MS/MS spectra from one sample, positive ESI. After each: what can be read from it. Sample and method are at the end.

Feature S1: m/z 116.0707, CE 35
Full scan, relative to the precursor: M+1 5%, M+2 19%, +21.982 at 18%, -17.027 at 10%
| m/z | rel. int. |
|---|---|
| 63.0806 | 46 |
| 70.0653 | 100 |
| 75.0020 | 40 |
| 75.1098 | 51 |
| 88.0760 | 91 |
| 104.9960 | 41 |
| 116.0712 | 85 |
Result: Ion formula C5H10NO2+; adduct and structure open. Eluted at 7.0 min.
Fragment ions: 116.0712 C5H10NO2+ (precursor); 88.0760 C4H10NO+ (loss of CO); 70.0653 C4H8N+ (loss of CH2O2)
Candidates, with the chance of each: N-Formylmorpholine, O=CN1CCOCC1 as [M+H]+: 0.09; N-Lactoyl ethanolamine, CC(O)C(=O)NCCO as [M+H-H2O]+: 0.05; not listed: 0.86

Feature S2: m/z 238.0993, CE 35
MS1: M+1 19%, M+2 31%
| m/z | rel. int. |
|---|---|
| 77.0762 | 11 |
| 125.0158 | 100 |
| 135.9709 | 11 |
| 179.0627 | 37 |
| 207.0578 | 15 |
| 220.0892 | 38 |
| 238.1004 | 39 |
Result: Best structure, with high confidence: Ketamine, CNC1(c2ccccc2Cl)CCCCC1=O (C13H16ClNO, [M+H]+). Class: Benzene and substituted derivatives. Eluted at 7.0 min.
Fragment ions: 238.1004 C13H17ClNO+ (precursor); 220.0892 C13H15ClN+ (loss of H2O); 207.0578 C12H12ClO+ (loss of CH5N); 179.0627 C11H12Cl+ (loss of C2H5NO); 125.0158 C7H6Cl+ chlorobenzyl
Candidates for C13H16ClNO [M+H]+, with the chance of each: Ketamine, CNC1(c2ccccc2Cl)CCCCC1=O: 0.92; not listed: 0.08

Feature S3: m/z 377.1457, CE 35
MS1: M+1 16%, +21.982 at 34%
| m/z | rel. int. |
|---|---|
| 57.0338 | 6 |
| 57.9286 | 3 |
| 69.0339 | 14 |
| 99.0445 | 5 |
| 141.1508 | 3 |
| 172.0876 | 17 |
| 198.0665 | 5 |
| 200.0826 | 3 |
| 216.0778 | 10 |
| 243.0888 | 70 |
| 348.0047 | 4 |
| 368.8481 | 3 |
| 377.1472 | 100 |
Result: C17H20N4O6, seen as [M+H]+. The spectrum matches Riboflavin, Cc1cc2nc3c(=O)[nH]c(=O)nc-3n(CC(O)C(O)C(O)CO)c2cc1C (MSI level 2). Eluted at 7.2 min.
Fragment ions: 377.1472 C17H21N4O6+ (precursor); 243.0888 C12H11N4O2+ (piece *n1c2nc(=O)[nH]c(=O)c-2nc2cc(C)c(C)cc21); 216.0778 C11H10N3O2+; 200.0826 C11H10N3O+; 198.0665 C11H8N3O+; 172.0876 C10H10N3+; 99.0445 C5H7O2+; 69.0339 C4H5O+; 57.0338 C3H5O+

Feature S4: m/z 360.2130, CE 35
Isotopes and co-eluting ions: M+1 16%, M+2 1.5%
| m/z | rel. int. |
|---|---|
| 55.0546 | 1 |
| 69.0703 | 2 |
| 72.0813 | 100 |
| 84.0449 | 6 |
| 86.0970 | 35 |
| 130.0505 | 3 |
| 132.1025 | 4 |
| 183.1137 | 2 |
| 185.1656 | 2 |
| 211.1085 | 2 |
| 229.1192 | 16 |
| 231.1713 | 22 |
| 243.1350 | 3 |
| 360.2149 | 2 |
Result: Likely formula C16H29N3O6 ([M+H]+, ion C16H30N3O6+). Eluted at 7.2 min.
Fragment ions: 360.2149 C16H30N3O6+ (precursor); 231.1713 C11H23N2O3+; 229.1192 C10H17N2O4+; 132.1025 C6H14NO2+; 86.0970 C5H12N+; 84.0449 C4H6NO+; 72.0813 C4H10N+

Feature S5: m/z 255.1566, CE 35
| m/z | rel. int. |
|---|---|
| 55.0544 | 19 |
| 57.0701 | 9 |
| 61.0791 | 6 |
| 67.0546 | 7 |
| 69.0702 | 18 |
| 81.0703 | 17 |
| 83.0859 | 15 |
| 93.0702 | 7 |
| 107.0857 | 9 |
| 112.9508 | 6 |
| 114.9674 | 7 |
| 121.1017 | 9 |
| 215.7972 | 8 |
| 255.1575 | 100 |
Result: Ion formula C12H24NaO4+; adduct and structure open. This ion alone may not settle the call. Eluted at 7.3 min.
Fragment ions: 255.1575 C12H24NaO4+ (precursor); 121.1017 C9H13+; 107.0857 C8H11+; 93.0702 C7H9+; 83.0859 C6H11+; 81.0703 C6H9+; 69.0702 C5H9+; 67.0546 C5H7+; 57.0701 C4H9+; 55.0544 C4H7+

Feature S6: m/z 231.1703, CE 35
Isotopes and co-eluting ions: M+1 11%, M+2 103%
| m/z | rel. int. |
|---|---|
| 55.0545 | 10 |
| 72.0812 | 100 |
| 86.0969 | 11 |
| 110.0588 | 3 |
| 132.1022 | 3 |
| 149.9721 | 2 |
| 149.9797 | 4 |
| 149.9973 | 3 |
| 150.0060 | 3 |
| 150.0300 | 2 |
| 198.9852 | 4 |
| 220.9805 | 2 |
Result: Likely formula C11H22N2O3 ([M+H]+, ion C11H23N2O3+). Class: Carboxylic acids and derivatives. Eluted at 7.7 min.
Fragment ions: 86.0969 C5H12N+; 72.0812 C4H10N+; 55.0545 C4H7+
Candidates for C11H22N2O3 [M+H]+, with the chance of each: Valylleucine, CC(C)CC(NC(=O)C(N)C(C)C)C(=O)O: 0.08; ValylIsoleucine, CCC(C)C(NC(=O)C(N)C(C)C)C(=O)O: 0.05; not listed: 0.87

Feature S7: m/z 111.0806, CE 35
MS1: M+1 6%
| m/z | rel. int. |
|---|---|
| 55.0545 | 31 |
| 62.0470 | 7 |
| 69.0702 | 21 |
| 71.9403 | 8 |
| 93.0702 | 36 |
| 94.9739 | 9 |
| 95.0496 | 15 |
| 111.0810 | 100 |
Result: Ion formula C7H11O+; adduct and structure open. Possibly formed in the source. Eluted at 7.8 min.
Fragment ions: 111.0810 C7H11O+ (precursor); 95.0496 C6H7O+ (loss of CH4); 93.0702 C7H9+ (loss of H2O); 69.0702 C5H9+ (loss of C2H2O); 55.0545 C4H7+ (loss of C3H4O)

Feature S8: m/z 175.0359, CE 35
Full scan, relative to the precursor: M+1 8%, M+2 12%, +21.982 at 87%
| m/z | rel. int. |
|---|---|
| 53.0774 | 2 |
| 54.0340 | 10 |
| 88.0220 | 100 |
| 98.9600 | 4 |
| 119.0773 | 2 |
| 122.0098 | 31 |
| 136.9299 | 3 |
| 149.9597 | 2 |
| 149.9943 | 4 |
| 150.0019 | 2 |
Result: Ion formula C6H11N2S2+; adduct and structure open. Eluted at 7.9 min.
Fragment ions: 122.0098 C3H8NS2+ (loss of C3H3N); 88.0220 C3H6NS+ (loss of C3H5NS); 54.0340 C3H4N+

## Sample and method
Sample origin: Vibrio cholerae
MS platform: Thermo Fusion Orbitrap
Method: rp pos
Strain: N16961 background
Material: bacterial cells
Run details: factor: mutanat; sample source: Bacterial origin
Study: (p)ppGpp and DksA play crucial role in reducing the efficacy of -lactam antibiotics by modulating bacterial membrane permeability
